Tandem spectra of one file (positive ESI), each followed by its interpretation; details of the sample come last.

MsmsSpectrum(Spectrum=1, Pepmass=886.7838, ChargeState="1+", masses=[93.0696, 95.0852, 97.1009, 107.0854, 109.1010, 111.1166, 121.1010, 123.1167, 135.1168, 137.1324, 149.1325, 151.1479, 163.1481, 245.2263, 251.2370, 263.2371, 265.2524, 339.2892, 587.5032, 589.5194, 599.5036, 601.5190], heights=[56, 227, 84, 49, 168, 43, 136, 108, 132, 66, 85, 41, 56, 53, 100, 152, 126, 50, 703, 999, 173, 691], ion=["C7H9+", "C7H11+", "C7H13+", "C8H11+", "C8H13+", "C8H15+", "C9H13+", "C9H15+", "C10H15+", "C10H17+", "C11H17+", "C11H19+", "C12H19+", "C18H29+", "C17H31O+", "C18H31O+", "C18H33O+", "C21H39O3+", "C38H67O4+", "C38H69O4+", "C39H67O4+", "C39H69O4+"])
-> Lipid: TG 53:4 (C56H100O6, [M+NH4]+). RT 1644 s.

MsmsSpectrum(Spectrum=2, Pepmass=880.8302, ChargeState="1+", masses=[95.0851, 97.1006, 109.1012, 114.0672, 123.1163, 137.1317, 170.9815, 239.2365, 255.1729, 267.2686, 341.6550, 444.8130, 511.4388, 551.5071, 579.5345, 599.4944, 607.5655, 612.1846], heights=[81, 64, 86, 28, 58, 41, 24, 59, 28, 61, 25, 30, 25, 48, 999, 41, 466, 28], ion=["C7H11+", "C7H13+", "C8H13+", "", "C9H15+", "C10H17+", "", "C16H31O+", "", "C18H35O+", "", "", "", "", "C37H71O4+", "", "C39H75O4+", ""])
-> triacylglycerol; TG 52:0; C55H106O6; [M+NH4]+. RT 1739 s.

MsmsSpectrum(Spectrum=3, Pepmass=883.7696, ChargeState="1+", masses=[95.0853, 97.1009, 109.1011, 111.1169, 123.1168, 239.2369, 265.2528, 267.2683, 577.5190, 578.5231, 579.5345, 580.5386, 599.5010, 600.5045, 601.5172, 602.5205, 605.5508, 606.5535, 627.5320, 628.5356, 883.7720], heights=[15, 8, 9, 6, 7, 9, 13, 6, 106, 34, 105, 33, 113, 33, 94, 28, 113, 34, 118, 38, 999], ion=["C7H11+", "C7H13+", "C8H13+", "C8H15+", "C9H15+", "C16H31O+", "C18H33O+", "C18H35O+", "", "", "", "", "C37H68NaO4+", "", "", "", "C39H73O4+", "", "C39H72NaO4+", "", "precursor"])
-> Likely formula C55H104O6 ([M+Na]+, ion C55H104NaO6+). Likely class: Glycerolipids. (p = 0.99). RT 1715 s.

MsmsSpectrum(Spectrum=4, Pepmass=577.5200, ChargeState="1+", masses=[93.0696, 95.0853, 97.1010, 107.0856, 109.1012, 111.1168, 121.1012, 123.1169, 125.1326, 135.1170, 137.1326, 149.1326, 151.1483, 153.1277, 163.1484, 165.1639, 221.2269, 239.2372, 247.2423, 265.2528, 313.2741, 577.5194], heights=[8, 102, 50, 9, 78, 27, 41, 44, 13, 49, 23, 24, 20, 7, 10, 15, 12, 74, 37, 101, 6, 999], ion=["C7H9+", "C7H11+", "C7H13+", "C8H11+", "C8H13+", "C8H15+", "C9H13+", "C9H15+", "C9H17+", "C10H15+", "C10H17+", "C11H17+", "C11H19+", "C10H17O+", "C12H19+", "C12H21+", "C16H29+", "C16H31O+", "C18H31+", "C18H33O+", "C19H37O3+", "precursor"])
-> Ion formula C37H69O4+; adduct and structure open. Likely class: Glycerolipids. (p = 1.00). RT 1712 s.

MsmsSpectrum(Spectrum=5, Pepmass=577.5174, ChargeState="1+", masses=[93.0697, 95.0853, 97.1010, 107.0855, 109.1012, 111.1168, 121.1012, 123.1169, 125.1325, 135.1170, 137.1326, 149.1326, 151.1483, 153.1276, 163.1483, 165.1639, 221.2267, 239.2372, 247.2424, 265.2528, 266.2559, 577.5192], heights=[74, 631, 267, 82, 449, 141, 262, 229, 33, 265, 111, 139, 73, 39, 58, 66, 33, 155, 121, 253, 37, 999], ion=["C7H9+", "C7H11+", "C7H13+", "C8H11+", "C8H13+", "C8H15+", "C9H13+", "C9H15+", "C9H17+", "C10H15+", "C10H17+", "C11H17+", "C11H19+", "C10H17O+", "C12H19+", "C12H21+", "C16H29+", "C16H31O+", "C18H31+", "C18H33O+", "", "precursor"])
-> Ion formula C37H69O4+; adduct and structure open. Likely class: Glycerolipids. (p = 1.00). RT 1651 s.

MsmsSpectrum(Spectrum=6, Pepmass=895.7704, ChargeState="1+", masses=[95.0853, 109.1011, 264.2687, 265.2527, 577.5196, 589.5205, 591.5356, 592.5393, 599.5013, 603.5354, 604.5386, 605.5522, 611.5018, 613.5168, 614.5212, 614.6223, 617.5510, 625.5168, 626.5208, 639.5327, 640.5365, 895.7722], heights=[15, 11, 71, 24, 20, 12, 157, 51, 23, 84, 26, 10, 18, 163, 51, 14, 24, 92, 30, 26, 11, 999], ion=["C7H11+", "C8H13+", "", "C18H33O+", "C37H69O4+", "C38H69O4+", "C38H71O4+", "", "", "C39H71O4+", "", "C39H73O4+", "C38H68NaO4+", "", "", "", "C40H73O4+", "C39H70NaO4+", "", "C40H72NaO4+", "", "precursor"])
-> Likely formula C56H104O6 ([M+Na]+, ion C56H104NaO6+). Likely class: Glycerolipids. (p = 0.99). RT 1698 s.

MsmsSpectrum(Spectrum=7, Pepmass=671.5720, ChargeState="1+", masses=[135.1169, 147.1168, 149.1324, 161.1324, 175.1481, 303.2292, 304.2329, 369.3517, 671.5741], heights=[29, 46, 25, 47, 27, 999, 68, 155, 937], ion=["", "", "", "C12H17+", "", "C18H32NaO2+", "", "C27H45+", "precursor"])
-> C45H76O2, [M+Na]+: CE 18:2 or an isomer (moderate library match). Double-bond position and branching are not determined. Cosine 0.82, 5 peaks. RT 1700 s.

MsmsSpectrum(Spectrum=8, Pepmass=860.7680, ChargeState="1+", masses=[95.0852, 97.1009, 109.1009, 121.1010, 123.1166, 135.1168, 137.1324, 149.1323, 263.2370, 265.2522, 313.2733, 339.2891, 561.4879, 563.5033, 565.5187, 573.4872, 575.5034, 577.5177, 587.5029, 589.5190, 601.5195, 603.5342], heights=[329, 111, 228, 176, 176, 175, 88, 89, 147, 145, 85, 158, 699, 999, 144, 156, 499, 119, 584, 146, 433, 184], ion=["C7H11+", "C7H13+", "C8H13+", "C9H13+", "C9H15+", "C10H15+", "C10H17+", "C11H17+", "C18H31O+", "C18H33O+", "C19H37O3+", "C21H39O3+", "C36H65O4+", "C36H67O4+", "C36H69O4+", "C37H65O4+", "C37H67O4+", "C37H69O4+", "C38H67O4+", "C38H69O4+", "C39H69O4+", "C39H71O4+"])
-> Lipid: TG 51:3 (C54H98O6, [M+NH4]+). RT 1653 s.

MsmsSpectrum(Spectrum=9, Pepmass=660.6647, ChargeState="1+", masses=[252.2687, 264.2686, 280.2998, 282.2793, 292.3000, 310.3105, 396.4200, 642.6544, 660.6682], heights=[119, 999, 79, 192, 672, 130, 23, 28, 27], ion=["C17H34N+", "C18H34N+", "C19H38N+", "C18H36NO+", "C20H38N+", "C20H40NO+", "", "", "precursor"])
-> Cer 44:1;O2, C44H87NO3, [M+H-H2O]+; ceramide by its class-specific fragments. RT 1560 s.

MsmsSpectrum(Spectrum=10, Pepmass=944.7675, ChargeState="1+", masses=[91.0540, 93.0696, 95.0853, 105.0698, 107.0855, 109.1011, 117.0698, 119.0855, 121.1012, 131.0856, 133.1013, 135.1170, 145.1012, 147.1170, 201.1642, 203.1797, 269.2264, 337.2741, 339.2896, 599.5046, 623.5046, 625.5199], heights=[843, 543, 867, 727, 490, 519, 512, 887, 753, 790, 875, 512, 513, 482, 401, 941, 397, 856, 858, 555, 999, 439], ion=["C7H7+", "C7H9+", "C7H11+", "C8H9+", "C8H11+", "C8H13+", "C9H9+", "C9H11+", "C9H13+", "C10H11+", "C10H13+", "C10H15+", "C11H13+", "C11H15+", "C15H21+", "C15H23+", "C20H29+", "C21H37O3+", "C21H39O3+", "C39H67O4+", "C41H67O4+", "C41H69O4+"])
-> Level 3: TG 58:10 | C61H98O6 | [M+NH4]+. RT 1594 s.

MsmsSpectrum(Spectrum=11, Pepmass=988.9258, ChargeState="1+", masses=[577.5189, 603.5626, 605.5243, 631.5798, 661.6338, 687.7316, 689.6491, 715.6583, 971.9354], heights=[39, 513, 42, 31, 31, 56, 999, 45, 105], ion=["", "", "", "", "", "", "", "C47H87O4+", ""])
-> [M+NH4]+ of TG 60:2, C63H118O6 (rule-based lipid annotation). RT 1796 s.

MsmsSpectrum(Spectrum=12, Pepmass=549.4864, ChargeState="1+", masses=[93.0696, 95.0852, 97.1009, 107.0854, 109.1010, 111.1167, 121.1011, 123.1168, 135.1169, 137.1325, 139.1118, 149.1324, 151.1482, 163.1480, 165.1639, 211.2057, 219.2108, 237.2214, 239.2369, 247.2421, 265.2527, 549.4874], heights=[70, 563, 248, 73, 372, 140, 278, 221, 265, 145, 30, 134, 47, 50, 29, 84, 78, 141, 79, 40, 77, 999], ion=["C7H9+", "C7H11+", "C7H13+", "C8H11+", "C8H13+", "C8H15+", "C9H13+", "C9H15+", "C10H15+", "C10H17+", "C9H15O+", "C11H17+", "C11H19+", "C12H19+", "C12H21+", "C14H27O+", "C16H27+", "C16H29O+", "C16H31O+", "C18H31+", "C18H33O+", "precursor"])
-> Ion formula C35H65O4+; adduct and structure open. Likely class: Glycerolipids. (p = 0.99). RT 1627 s.

MsmsSpectrum(Spectrum=13, Pepmass=965.8480, ChargeState="1+", masses=[95.0853, 265.2527, 575.5042, 597.4855, 598.4904, 603.5350, 604.5390, 625.5170, 626.5209, 659.5973, 661.6139, 662.6176, 663.6296, 664.6328, 681.5806, 683.5955, 684.5991, 685.6109, 687.6290, 709.6111, 710.6127, 965.8527], heights=[12, 12, 29, 44, 12, 65, 16, 88, 25, 16, 89, 28, 33, 11, 22, 103, 31, 31, 28, 38, 12, 999], ion=["C7H11+", "C18H33O+", "C37H67O4+", "C37H66NaO4+", "", "C39H71O4+", "", "C39H70NaO4+", "", "", "C43H81O4+", "", "C43H83O4+", "", "C43H78NaO4+", "", "", "", "", "C45H82NaO4+", "", "precursor"])
-> Tentative composition C61H114NaO6+. RT 1770 s.

MsmsSpectrum(Spectrum=14, Pepmass=847.6766, ChargeState="1+", masses=[95.0853, 109.1011, 121.1011, 135.1169, 301.2137, 545.4567, 546.4611, 547.4722, 548.4757, 567.4385, 568.4425, 569.4546, 570.4565, 571.4725, 593.4548, 595.4705, 597.4879, 599.5046, 619.4700, 620.4738, 621.4863, 847.6777], heights=[16, 13, 14, 11, 12, 87, 16, 87, 13, 103, 19, 95, 17, 32, 54, 12, 55, 20, 81, 14, 24, 999], ion=["C7H11+", "C8H13+", "C9H13+", "C10H15+", "C18H30NaO2+", "C35H61O4+", "", "C35H63O4+", "", "", "", "", "", "C37H63O4+", "", "", "", "C39H67O4+", "C39H64NaO4+", "", "", "precursor"])
-> Likely formula C53H92O6 ([M+Na]+, ion C53H92NaO6+). (p = 0.98). RT 1576 s.

MsmsSpectrum(Spectrum=15, Pepmass=906.8460, ChargeState="1+", masses=[95.0853, 97.1010, 109.1011, 111.1168, 121.1012, 123.1168, 135.1170, 137.1326, 151.1482, 247.2421, 265.2527, 267.2685, 341.3054, 577.5195, 579.5353, 605.5511, 607.5662, 633.5822], heights=[115, 66, 93, 41, 36, 57, 34, 32, 21, 29, 99, 68, 38, 93, 23, 999, 548, 114], ion=["C7H11+", "C7H13+", "C8H13+", "C8H15+", "", "C9H15+", "", "", "", "", "C18H33O+", "C18H35O+", "", "C37H69O4+", "", "C39H73O4+", "C39H75O4+", "C41H77O4+"])
-> Level 3: TG 54:1 | C57H108O6 | [M+NH4]+. RT 1745 s.

MsmsSpectrum(Spectrum=16, Pepmass=549.4862, ChargeState="1+", masses=[93.0696, 95.0853, 97.1009, 107.0854, 109.1010, 111.1167, 121.1011, 123.1168, 125.1324, 135.1169, 137.1325, 139.1118, 149.1325, 151.1482, 163.1481, 211.2058, 219.2108, 237.2214, 239.2369, 247.2422, 265.2526, 549.4877], heights=[61, 514, 235, 78, 351, 133, 260, 238, 25, 257, 126, 32, 121, 56, 48, 92, 73, 146, 90, 46, 85, 999], ion=["C7H9+", "C7H11+", "C7H13+", "C8H11+", "C8H13+", "C8H15+", "C9H13+", "C9H15+", "C9H17+", "C10H15+", "C10H17+", "C9H15O+", "C11H17+", "C11H19+", "C12H19+", "C14H27O+", "C16H27+", "C16H29O+", "C16H31O+", "C18H31+", "C18H33O+", "precursor"])
-> Ion formula C35H65O4+; adduct and structure open. Likely class: Glycerolipids. (p = 0.99). RT 1655 s.

MsmsSpectrum(Spectrum=17, Pepmass=907.7692, ChargeState="1+", masses=[95.0853, 109.1012, 121.1010, 123.1169, 135.1169, 265.2526, 599.5015, 601.5198, 602.5219, 603.5352, 604.5388, 605.5510, 606.5526, 623.5018, 624.5048, 625.5170, 626.5208, 627.5326, 628.5356, 629.5511, 651.5328, 907.7728], heights=[11, 10, 7, 6, 7, 16, 7, 65, 16, 130, 31, 51, 11, 86, 22, 164, 40, 55, 13, 12, 18, 999], ion=["C7H11+", "C8H13+", "C9H13+", "", "C10H15+", "C18H33O+", "", "C39H69O4+", "", "C39H71O4+", "", "C39H73O4+", "", "C39H68NaO4+", "", "", "", "", "", "C41H73O4+", "C41H72NaO4+", "precursor"])
-> Likely formula C57H104O6 ([M+Na]+, ion C57H104NaO6+). (p = 0.98). RT 1695 s.

MsmsSpectrum(Spectrum=18, Pepmass=868.7363, ChargeState="1+", masses=[93.0697, 95.0852, 107.0854, 109.1009, 121.1010, 123.1168, 133.1013, 135.1168, 149.1329, 161.1324, 163.1477, 237.2207, 261.2213, 571.4719, 572.4766, 573.4883, 574.4916, 597.4879, 598.4900, 599.5065, 834.7048, 852.7150], heights=[213, 577, 233, 380, 464, 236, 195, 427, 232, 186, 171, 203, 431, 999, 478, 908, 323, 828, 487, 179, 183, 850], ion=["C7H9+", "C7H11+", "C8H11+", "C8H13+", "C9H13+", "C9H15+", "C10H13+", "C10H15+", "C11H17+", "C12H17+", "C12H19+", "C16H29O+", "C18H29O+", "C37H63O4+", "", "C37H65O4+", "", "C39H65O4+", "", "", "", ""])
-> [M+NH4]+ of TG 52:6, C55H94O6 (rule-based lipid annotation). Only the total of carbons and double bonds is known. RT 1575 s.

MsmsSpectrum(Spectrum=19, Pepmass=942.7534, ChargeState="1+", masses=[91.0540, 93.0696, 95.0853, 105.0698, 107.0855, 109.1011, 117.0698, 119.0856, 121.1012, 131.0856, 133.1013, 135.1169, 145.1013, 147.1169, 161.1326, 201.1640, 203.1797, 317.2090, 318.2124, 337.2742, 621.4888, 623.5042], heights=[390, 300, 373, 310, 234, 209, 248, 410, 316, 357, 347, 210, 237, 213, 206, 244, 283, 999, 215, 391, 261, 202], ion=["C7H7+", "C7H9+", "C7H11+", "C8H9+", "C8H11+", "C8H13+", "C9H9+", "C9H11+", "C9H13+", "C10H11+", "C10H13+", "C10H15+", "C11H13+", "C11H15+", "C12H17+", "C15H21+", "C15H23+", "", "", "C21H37O3+", "C41H65O4+", "C41H67O4+"])
-> triacylglycerol; TG 58:11; C61H96O6; [M+NH4]+. Sum composition; the individual chains are not resolved. RT 1568 s.

MsmsSpectrum(Spectrum=20, Pepmass=369.3503, ChargeState="1+", masses=[95.0852, 109.1010, 121.1011, 123.1167, 135.1169, 147.1168, 149.1324, 161.1324, 163.1481, 175.1481, 189.1639, 201.1638, 203.1795, 215.1794, 229.1950, 233.2263, 243.2106, 257.2262, 259.2420, 273.2579, 287.2732, 369.3517], heights=[74, 92, 45, 57, 141, 198, 89, 192, 49, 88, 62, 41, 55, 78, 44, 48, 78, 57, 74, 46, 50, 999], ion=["C7H11+", "C8H13+", "C9H13+", "C9H15+", "C10H15+", "C11H15+", "C11H17+", "C12H17+", "C12H19+", "C13H19+", "C14H21+", "C15H21+", "C15H23+", "C16H23+", "C17H25+", "C17H29+", "C18H27+", "C19H29+", "C19H31+", "C20H33+ (loss of C7H12)", "C21H35+ (loss of C6H10)", "precursor"])
-> Ion formula C27H45+; adduct and structure open. Likely class: Steroids and steroid derivatives. (p = 1.00). RT 1690 s.

MsmsSpectrum(Spectrum=21, Pepmass=551.5015, ChargeState="1+", masses=[95.0853, 97.1010, 109.1011, 111.1167, 123.1169, 125.1325, 137.1325, 139.1483, 151.1482, 165.1639, 179.1795, 221.2265, 239.2371, 551.5040], heights=[509, 151, 368, 54, 210, 30, 100, 13, 48, 33, 13, 56, 274, 999], ion=["C7H11+", "C7H13+", "C8H13+", "C8H15+", "C9H15+", "C9H17+", "C10H17+", "", "C11H19+", "C12H21+", "", "C16H29+", "C16H31O+", "precursor"])
-> Ion formula C35H67O4+; adduct and structure open. Likely class: Glycerolipids. (p = 1.00). RT 1684 s.

MsmsSpectrum(Spectrum=22, Pepmass=926.8141, ChargeState="1+", masses=[91.0538, 93.0695, 95.0852, 105.0697, 109.1010, 117.0697, 119.0854, 121.1010, 131.0854, 133.1011, 135.1167, 147.1168, 171.1166, 203.1794, 265.2522, 269.2263, 287.2368, 339.2892, 341.3048, 605.5507, 625.5189, 627.5344], heights=[183, 102, 247, 181, 163, 121, 220, 181, 145, 223, 124, 105, 98, 463, 154, 192, 121, 372, 351, 999, 220, 233], ion=["C7H7+", "C7H9+", "C7H11+", "C8H9+", "C8H13+", "C9H9+", "C9H11+", "C9H13+", "C10H11+", "C10H13+", "C10H15+", "C11H15+", "C13H15+", "C15H23+", "C18H33O+", "C20H29+", "C20H31O+", "C21H39O3+", "C21H41O3+", "C39H73O4+", "C41H69O4+", "C41H71O4+"])
-> Lipid: TG 56:5 (C59H104O6, [M+NH4]+). RT 1682 s.

MsmsSpectrum(Spectrum=23, Pepmass=952.8295, ChargeState="1+", masses=[91.0540, 93.0696, 95.0853, 109.1011, 119.0855, 121.1012, 123.1169, 131.0855, 133.1013, 135.1170, 203.1796, 265.2526, 315.2682, 339.2899, 577.5191, 603.5350, 604.5392, 651.5343, 653.5505, 654.5547, 655.5673, 679.5673], heights=[189, 189, 494, 330, 211, 345, 193, 186, 198, 318, 228, 320, 294, 213, 283, 999, 235, 237, 972, 276, 246, 228], ion=["C7H7+", "C7H9+", "C7H11+", "C8H13+", "C9H11+", "C9H13+", "C9H15+", "C10H11+", "C10H13+", "C10H15+", "C15H23+", "C18H33O+", "C22H35O+", "C21H39O3+", "C37H69O4+", "C39H71O4+", "", "C43H71O4+", "C43H73O4+", "", "C43H75O4+", "C45H75O4+"])
-> triacylglycerol; TG 58:6; C61H106O6; [M+NH4]+. RT 1673 s.

MsmsSpectrum(Spectrum=24, Pepmass=243.2100, ChargeState="1+", masses=[93.0696, 95.0853, 105.0698, 106.0649, 107.0855, 109.1011, 119.0855, 121.1012, 123.1171, 133.1013, 135.1170, 145.1014, 147.1170, 149.1326, 159.1170, 161.1326, 173.1326, 175.1483, 187.1483, 201.1640, 215.1793, 243.2107], heights=[10, 39, 13, 7, 24, 34, 15, 39, 8, 59, 92, 10, 125, 41, 17, 100, 31, 10, 57, 20, 12, 999], ion=["C7H9+", "C7H11+", "C8H9+", "", "C8H11+", "C8H13+", "C9H11+", "C9H13+", "C9H15+", "C10H13+", "C10H15+", "C11H13+ (loss of C7H14)", "C11H15+ (loss of C7H12)", "C11H17+ (loss of C7H10)", "C12H15+ (loss of C6H12)", "C12H17+ (loss of C6H10)", "C13H17+ (loss of C5H10)", "C13H19+ (loss of C5H8)", "C14H19+ (loss of C4H8)", "C15H21+ (loss of C3H6)", "C16H23+ (loss of C2H4)", "precursor"])
-> Ion formula C18H27+; adduct and structure open. (p = 1.00). RT 1702 s.

MsmsSpectrum(Spectrum=25, Pepmass=920.7671, ChargeState="1+", masses=[91.0539, 93.0696, 95.0853, 105.0698, 107.0854, 109.1011, 119.0855, 121.1011, 123.1169, 133.1012, 135.1169, 147.1169, 175.1481, 203.1795, 263.2373, 337.2740, 338.2775, 599.5035, 600.5076, 623.5045, 624.5073, 904.7464], heights=[362, 327, 758, 323, 309, 449, 418, 474, 371, 466, 385, 340, 284, 526, 393, 870, 288, 991, 999, 486, 605, 377], ion=["C7H7+", "C7H9+", "C7H11+", "C8H9+", "C8H11+", "C8H13+", "C9H11+", "C9H13+", "C9H15+", "C10H13+", "C10H15+", "C11H15+", "C13H19+", "C15H23+", "C18H31O+", "C21H37O3+", "", "C39H67O4+", "", "C41H67O4+", "", ""])
-> [M+NH4]+ of TG 56:8, C59H98O6 (rule-based lipid annotation). RT 1595 s.

MsmsSpectrum(Spectrum=26, Pepmass=605.5486, ChargeState="1+", masses=[93.0696, 95.0853, 96.0886, 97.1010, 107.0855, 109.1011, 110.1044, 111.1167, 121.1012, 123.1169, 135.1170, 137.1325, 149.1325, 151.1482, 153.1274, 163.1482, 165.1639, 247.2423, 265.2527, 266.2563, 267.2685, 605.5509], heights=[65, 595, 34, 309, 74, 415, 32, 172, 238, 215, 250, 103, 122, 69, 34, 54, 58, 117, 234, 44, 86, 999], ion=["C7H9+", "C7H11+", "", "C7H13+", "C8H11+", "C8H13+", "", "C8H15+", "C9H13+", "C9H15+", "C10H15+", "C10H17+", "C11H17+", "C11H19+", "", "C12H19+", "C12H21+", "C18H31+", "C18H33O+", "", "C18H35O+", "precursor"])
-> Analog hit: DG 34:1 | [M+H-H2O]+ | delta +28.0313 | +C2H4. Ion formula C39H73O4+. Treat the relationship as a lead only. RT 1710 s.

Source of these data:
Mass spectrometer: LTQ Velos ETD
Study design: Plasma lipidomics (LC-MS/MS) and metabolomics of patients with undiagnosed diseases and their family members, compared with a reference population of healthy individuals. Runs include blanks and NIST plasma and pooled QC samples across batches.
Method: LC-MS/MS lipidomics, positive mode
Run type: pooled QC
Dataset: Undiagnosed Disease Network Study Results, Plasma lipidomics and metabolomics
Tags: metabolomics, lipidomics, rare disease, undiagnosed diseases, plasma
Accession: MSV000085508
